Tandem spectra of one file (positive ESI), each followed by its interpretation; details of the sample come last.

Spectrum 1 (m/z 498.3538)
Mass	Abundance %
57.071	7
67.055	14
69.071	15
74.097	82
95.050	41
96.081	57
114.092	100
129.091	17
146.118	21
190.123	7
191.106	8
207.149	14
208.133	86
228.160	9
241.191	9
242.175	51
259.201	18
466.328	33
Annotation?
Likely formula C26H47N3O6 ([M+H]+, ion C26H48N3O6+). Class: Fatty Acyls. Confidence 0.93. Observed at 6.0 min.
Fragment ions: 57.071: C4H9+; 67.055: C5H7+; 69.071: C5H9+; 74.097: C4H12N+; 95.050: C6H7O+; 96.081: C6H10N+; 114.092: C6H12NO+; 129.091: C7H13O2+; 146.118: C7H16NO2+; 190.123: C12H16NO+; 191.106: C12H15O2+; 207.149: C12H19N2O+; 208.133: C12H18NO2+; 228.160: C12H22NO3+; 241.191: C13H25N2O2+; 242.175: C13H24NO3+

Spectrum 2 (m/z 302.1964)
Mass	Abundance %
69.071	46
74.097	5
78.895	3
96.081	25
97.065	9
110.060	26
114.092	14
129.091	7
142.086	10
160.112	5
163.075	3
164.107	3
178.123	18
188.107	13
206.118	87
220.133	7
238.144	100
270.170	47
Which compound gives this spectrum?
Likely formula C15H27NO5 ([M+H]+, ion C15H28NO5+). Confidence 0.93. Observed at 6.0 min.
Fragment ions: 69.071: C5H9+; 74.097: C4H12N+; 96.081: C6H10N+; 97.065: C6H9O+; 110.060: C6H8NO+ (C9H20O4 lost); 114.092: C6H12NO+ (C9H16O4 lost); 129.091: C7H13O2+ (C8H15NO3 lost); 142.086: C7H12NO2+ (C8H16O3 lost); 160.112: C11H14N+ (C4H14O5 lost); 188.107: C12H14NO+ (C3H14O4 lost); 206.118: C12H16NO2+ (C3H12O3 lost); 220.133: C13H18NO2+ (C2H10O3 lost); 238.144: C13H20NO3+ (C2H8O2 lost); 270.170: C14H24NO4+ (CH4O lost)

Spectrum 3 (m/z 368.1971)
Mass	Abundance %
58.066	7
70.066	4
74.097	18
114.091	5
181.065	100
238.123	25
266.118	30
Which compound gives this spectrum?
Ion formula probably C21H26N3O3+. Confidence 0.80. Observed at 6.1 min.
Fragment ions: 58.066: C3H8N+; 70.066: C4H8N+; 74.097: C4H12N+; 114.091: C6H12NO+; 181.065: C13H9O+ (C8H17N3O2 lost); 238.123: C16H16NO+ (C5H10N2O2 lost); 266.118: C17H16NO2+ (C4H10N2O lost)

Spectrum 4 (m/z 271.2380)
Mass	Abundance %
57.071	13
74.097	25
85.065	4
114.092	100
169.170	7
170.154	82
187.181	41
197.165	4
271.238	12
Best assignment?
Composition C15H31N2O2+; not identified further. Class: Fatty Acyls. Confidence 1.00. Observed at 6.1 min.
Fragment ions: 57.071: C4H9+; 74.097: C4H12N+ (C11H19NO2 lost); 114.092: C6H12NO+ (C9H19NO lost); 169.170: C10H21N2+ (C5H10O2 lost); 170.154: C10H20NO+ (C5H11NO lost); 187.181: C10H23N2O+ (C5H8O lost); 197.165: C11H21N2O+ (C4H10O lost); 271.238: C15H31N2O2+ (precursor)

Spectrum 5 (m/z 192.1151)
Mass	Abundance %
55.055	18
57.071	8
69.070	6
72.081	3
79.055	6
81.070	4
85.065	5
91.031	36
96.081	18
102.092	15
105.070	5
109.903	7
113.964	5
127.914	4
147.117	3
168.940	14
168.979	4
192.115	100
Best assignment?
Likely formula C9H18ClNO ([M+H]+, ion C9H19ClNO+). Confidence 0.95. Observed at 6.1 min.
Chance of each structure for C9H18ClNO [M+H]+: N-(4-chlorobutyl)pentanamide, CCCCC(=O)NCCCCCl 43%; N-(4-chlorobutyl)-3-methylbutanamide, CC(C)CC(=O)NCCCCCl 18%; other 39%
Fragment ions: 55.055: C4H7+ (C5H12ClNO lost); 57.071: C4H9+ (C5H10ClNO lost); 69.070: C5H9+ (C4H10ClNO lost); 72.081: C4H10N+ (C5H9ClO lost); 79.055: C6H7+ (C3H12ClNO lost); 81.070: C6H9+ (C3H10ClNO lost); 85.065: C5H9O+ (C4H10ClN lost); 91.031: C4H8Cl+ (C5H11NO lost); 96.081: C6H10N+ (C3H9ClO lost); 102.092: C5H12NO+ (C4H7Cl lost); 192.115: C9H19ClNO+ (precursor)

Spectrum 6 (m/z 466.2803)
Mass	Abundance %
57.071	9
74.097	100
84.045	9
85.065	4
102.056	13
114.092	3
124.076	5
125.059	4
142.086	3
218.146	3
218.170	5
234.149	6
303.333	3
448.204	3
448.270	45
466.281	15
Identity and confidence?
Ion formula probably C25H40NO7+. Confidence 0.67. Observed at 6.2 min.
Fragment ions: 57.071: C4H9+; 74.097: C4H12N+; 84.045: C4H6NO+; 85.065: C5H9O+; 102.056: C4H8NO2+; 124.076: C7H10NO+; 234.149: C14H20NO2+; 448.270: C25H38NO6+ (H2O lost); 466.281: C25H40NO7+ (precursor)

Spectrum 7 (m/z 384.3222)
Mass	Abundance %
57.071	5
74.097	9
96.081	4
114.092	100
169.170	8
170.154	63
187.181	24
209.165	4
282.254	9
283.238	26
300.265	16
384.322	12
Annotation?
Likely formula C21H41N3O3 ([M+H]+, ion C21H42N3O3+). Class: Fatty Acyls. Confidence 0.99. Observed at 6.3 min.
Fragment ions: 57.071: C4H9+; 74.097: C4H12N+; 96.081: C6H10N+; 114.092: C6H12NO+; 169.170: C10H21N2+; 170.154: C10H20NO+; 187.181: C10H23N2O+ (C11H19NO2 lost); 209.165: C12H21N2O+ (C9H21NO2 lost); 282.254: C16H32N3O+ (C5H10O2 lost); 283.238: C16H31N2O2+ (C5H11NO lost); 384.322: C21H42N3O3+ (precursor)

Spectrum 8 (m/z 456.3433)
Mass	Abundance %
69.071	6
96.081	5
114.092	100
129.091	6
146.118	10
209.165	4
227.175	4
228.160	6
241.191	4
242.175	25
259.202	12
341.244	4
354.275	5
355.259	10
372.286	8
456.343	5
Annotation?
Likely formula C24H45N3O5 ([M+H]+, ion C24H46N3O5+). Class: Fatty Acyls. Confidence 0.98. Observed at 6.3 min.
Fragment ions: 69.071: C5H9+; 96.081: C6H10N+; 114.092: C6H12NO+; 129.091: C7H13O2+; 146.118: C7H16NO2+; 227.175: C12H23N2O2+; 228.160: C12H22NO3+; 241.191: C13H25N2O2+; 242.175: C13H24NO3+; 259.202: C13H27N2O3+ (C11H19NO2 lost); 354.275: C19H36N3O3+ (C5H10O2 lost); 456.343: C24H46N3O5+ (precursor)

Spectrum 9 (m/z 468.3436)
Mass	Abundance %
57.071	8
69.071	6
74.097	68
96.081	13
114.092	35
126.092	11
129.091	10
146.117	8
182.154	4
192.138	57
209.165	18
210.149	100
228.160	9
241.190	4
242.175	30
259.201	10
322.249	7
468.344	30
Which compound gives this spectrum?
Ion formula probably C25H46N3O5+. Confidence 0.89. Observed at 6.3 min.
Fragment ions: 57.071: C4H9+; 69.071: C5H9+; 74.097: C4H12N+; 96.081: C6H10N+; 114.092: C6H12NO+; 126.092: C7H12NO+; 129.091: C7H13O2+; 146.117: C7H16NO2+; 192.138: C12H18NO+; 209.165: C12H21N2O+; 210.149: C12H20NO2+; 228.160: C12H22NO3+; 242.175: C13H24NO3+; 468.344: C25H46N3O5+ (precursor)

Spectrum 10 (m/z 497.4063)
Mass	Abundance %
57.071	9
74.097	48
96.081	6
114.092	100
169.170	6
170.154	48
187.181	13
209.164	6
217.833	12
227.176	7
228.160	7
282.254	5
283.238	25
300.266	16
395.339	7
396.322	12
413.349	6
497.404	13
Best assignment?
Likely formula C27H52N4O4 ([M+H]+, ion C27H53N4O4+). Class: Fatty Acyls. Confidence 0.97. Observed at 6.4 min.
Fragment ions: 57.071: C4H9+; 74.097: C4H12N+; 96.081: C6H10N+; 114.092: C6H12NO+; 169.170: C10H21N2+; 170.154: C10H20NO+; 187.181: C10H23N2O+; 227.176: C12H23N2O2+; 228.160: C12H22NO3+; 282.254: C16H32N3O+; 283.238: C16H31N2O2+; 300.266: C16H34N3O2+ (C11H19NO2 lost); 395.339: C22H43N4O2+ (C5H10O2 lost); 413.349: C22H45N4O3+ (C5H8O lost); 497.404: C27H53N4O4+ (precursor)

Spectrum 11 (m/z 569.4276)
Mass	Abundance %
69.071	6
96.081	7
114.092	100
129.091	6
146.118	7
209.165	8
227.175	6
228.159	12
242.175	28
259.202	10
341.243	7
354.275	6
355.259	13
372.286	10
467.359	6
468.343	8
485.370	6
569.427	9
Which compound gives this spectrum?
Likely formula C30H56N4O6 ([M+H]+, ion C30H57N4O6+). Class: Fatty Acyls. Confidence 0.99. Observed at 6.4 min.
Chance of each structure for C30H56N4O6 [M+H]+: CCCCC(=O)NCCCCCC(=O)NCCCCCC(=O)NCCCCCC(=O)NCCCCCC(=O)OC (in silico) 14%; other 86%
Fragment ions: 69.071: C5H9+; 96.081: C6H10N+; 114.092: C6H12NO+; 129.091: C7H13O2+; 146.118: C7H16NO2+; 209.165: C12H21N2O+; 227.175: C12H23N2O2+; 228.159: C12H22NO3+; 242.175: C13H24NO3+; 259.202: C13H27N2O3+; 569.427: C30H57N4O6+ (precursor)

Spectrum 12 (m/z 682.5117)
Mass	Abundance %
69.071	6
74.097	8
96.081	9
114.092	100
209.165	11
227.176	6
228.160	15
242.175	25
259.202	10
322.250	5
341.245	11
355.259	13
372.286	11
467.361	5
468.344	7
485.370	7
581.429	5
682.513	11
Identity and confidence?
Likely formula C36H67N5O7 ([M+H]+, ion C36H68N5O7+). Class: Fatty Acyls. Confidence 0.95. Observed at 6.6 min.
Fragment ions: 69.071: C5H9+; 74.097: C4H12N+; 96.081: C6H10N+; 114.092: C6H12NO+; 209.165: C12H21N2O+; 227.176: C12H23N2O2+; 228.160: C12H22NO3+; 259.202: C13H27N2O3+; 322.250: C18H32N3O2+; 341.245: C18H33N2O4+; 355.259: C17H33N5O3+•; 467.361: C25H47N4O4+; 468.344: C25H46N3O5+; 485.370: C25H49N4O5+ (C11H19NO2 lost); 581.429: C31H57N4O6+ (C5H11NO lost); 682.513: C36H68N5O7+ (precursor)

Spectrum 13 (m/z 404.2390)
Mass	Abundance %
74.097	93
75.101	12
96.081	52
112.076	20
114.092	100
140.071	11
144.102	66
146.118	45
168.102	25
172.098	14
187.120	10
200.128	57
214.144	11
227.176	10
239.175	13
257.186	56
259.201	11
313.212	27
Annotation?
Likely formula C18H33N3O7 ([M+H]+, ion C18H34N3O7+). Confidence 0.90. Observed at 6.6 min.
Fragment ions: 74.097: C4H12N+; 96.081: C6H10N+; 112.076: C6H10NO+; 114.092: C6H12NO+; 140.071: C7H10NO2+; 144.102: C7H14NO2+; 146.118: C7H16NO2+; 168.102: C9H14NO2+; 172.098: C8H14NO3+; 200.128: C10H18NO3+; 214.144: C11H20NO3+ (C7H14N2O4 lost); 227.176: C12H23N2O2+ (C6H11NO5 lost); 257.186: C13H25N2O3+ (C5H9NO4 lost); 313.212: C16H29N2O4+ (C2H5NO3 lost)

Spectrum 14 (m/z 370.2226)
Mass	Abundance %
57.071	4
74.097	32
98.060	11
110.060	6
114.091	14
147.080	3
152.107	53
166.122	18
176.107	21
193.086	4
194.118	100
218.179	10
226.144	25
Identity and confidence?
Composition C19H32NO6+; not identified further. Confidence 0.99. Observed at 6.6 min.
Fragment ions: 74.097: C4H12N+; 98.060: C5H8NO+; 110.060: C6H8NO+; 114.091: C6H12NO+; 152.107: C9H14NO+; 166.122: C10H16NO+; 176.107: C11H14NO+ (C8H18O5 lost); 194.118: C11H16NO2+ (C8H16O4 lost); 226.144: C12H20NO3+ (C7H12O3 lost)

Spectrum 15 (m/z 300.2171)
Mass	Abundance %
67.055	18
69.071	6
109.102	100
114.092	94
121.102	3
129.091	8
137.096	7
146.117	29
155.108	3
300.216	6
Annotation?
Likely formula C16H29NO4 ([M+H]+, ion C16H30NO4+). Confidence 0.70. Observed at 6.7 min.
Fragment ions: 67.055: C5H7+; 69.071: C5H9+; 109.102: C8H13+ (C8H17NO4 lost); 114.092: C6H12NO+ (C10H18O3 lost); 129.091: C7H13O2+ (C9H17NO2 lost); 137.096: C9H13O+ (C7H17NO3 lost); 146.117: C7H16NO2+ (C9H14O2 lost); 300.216: C16H30NO4+ (precursor)

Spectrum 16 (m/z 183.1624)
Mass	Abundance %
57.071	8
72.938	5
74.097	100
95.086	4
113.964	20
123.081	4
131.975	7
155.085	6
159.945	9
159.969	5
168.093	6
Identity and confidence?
No confident match or formula. Observed at 6.7 min.

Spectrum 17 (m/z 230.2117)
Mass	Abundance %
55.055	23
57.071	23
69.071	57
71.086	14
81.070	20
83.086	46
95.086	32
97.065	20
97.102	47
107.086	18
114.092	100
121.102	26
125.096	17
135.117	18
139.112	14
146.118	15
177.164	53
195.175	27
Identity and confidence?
Composition C13H28NO2+; not identified further. Confidence 1.00. Observed at 6.9 min.
Fragment ions: 55.055: C4H7+ (C9H21NO2 lost); 57.071: C4H9+ (C9H19NO2 lost); 69.071: C5H9+ (C8H19NO2 lost); 71.086: C5H11+ (C8H17NO2 lost); 81.070: C6H9+ (C7H19NO2 lost); 83.086: C6H11+ (C7H17NO2 lost); 95.086: C7H11+ (C6H17NO2 lost); 97.065: C6H9O+ (C7H19NO lost); 97.102: C7H13+ (C6H15NO2 lost); 107.086: C8H11+ (C5H17NO2 lost); 121.102: C9H13+ (C4H15NO2 lost); 125.096: C8H13O+ (C5H15NO lost); 135.117: C10H15+ (C3H13NO2 lost); 177.164: C13H21+ (2 H2O + NH3 lost); 195.175: C13H23O+ (H2O + NH3 lost)

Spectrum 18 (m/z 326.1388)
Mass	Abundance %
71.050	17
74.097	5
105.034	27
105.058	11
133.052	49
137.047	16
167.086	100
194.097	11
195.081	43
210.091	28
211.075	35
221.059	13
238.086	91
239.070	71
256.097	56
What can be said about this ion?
Composition C19H20NO4+; not identified further. Confidence 0.99. Observed at 7.0 min.
Fragment ions: 71.050: C4H7O+; 74.097: C4H12N+; 105.034: C7H5O+; 105.058: C7H7N+•; 133.052: C8H7NO+•; 137.047: C7H7NO2+•; 167.086: C13H11+ (C6H9NO4 lost); 194.097: C14H12N+ (C5H8O4 lost); 195.081: C14H11O+ (C5H9NO3 lost); 210.091: C14H12NO+ (C5H8O3 lost); 211.075: C14H11O2+ (C5H9NO2 lost); 238.086: C15H12NO2+ (C4H8O2 lost); 239.070: C15H11O3+ (C4H9NO lost); 256.097: C15H14NO3+ (C4H6O lost)

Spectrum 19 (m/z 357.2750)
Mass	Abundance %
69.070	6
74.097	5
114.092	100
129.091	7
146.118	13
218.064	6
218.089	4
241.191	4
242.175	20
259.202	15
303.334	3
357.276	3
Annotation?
Likely formula C19H36N2O4 ([M+H]+, ion C19H37N2O4+). Class: Fatty Acyls. Confidence 0.94. Observed at 7.0 min.
Fragment ions: 69.070: C5H9+; 74.097: C4H12N+; 114.092: C6H12NO+; 129.091: C7H13O2+; 146.118: C7H16NO2+; 241.191: C13H25N2O2+ (C6H12O2 lost); 242.175: C13H24NO3+ (C6H13NO lost); 259.202: C13H27N2O3+ (C6H10O lost); 357.276: C19H37N2O4+ (precursor)

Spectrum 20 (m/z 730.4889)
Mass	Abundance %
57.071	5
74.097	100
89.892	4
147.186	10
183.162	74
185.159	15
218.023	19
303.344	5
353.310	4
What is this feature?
No annotation. Observed at 7.0 min.

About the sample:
Source given for the study: environmental samples
Instrument: Q Exactive HF
Preparation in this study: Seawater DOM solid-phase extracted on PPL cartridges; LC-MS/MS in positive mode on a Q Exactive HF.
Sample metadata: material: seawater dissolved organic matter; method: LC-MS/MS positive mode, Q Exactive HF; extract: PPL solid-phase extraction; setting: incubation experiment E3
Dataset: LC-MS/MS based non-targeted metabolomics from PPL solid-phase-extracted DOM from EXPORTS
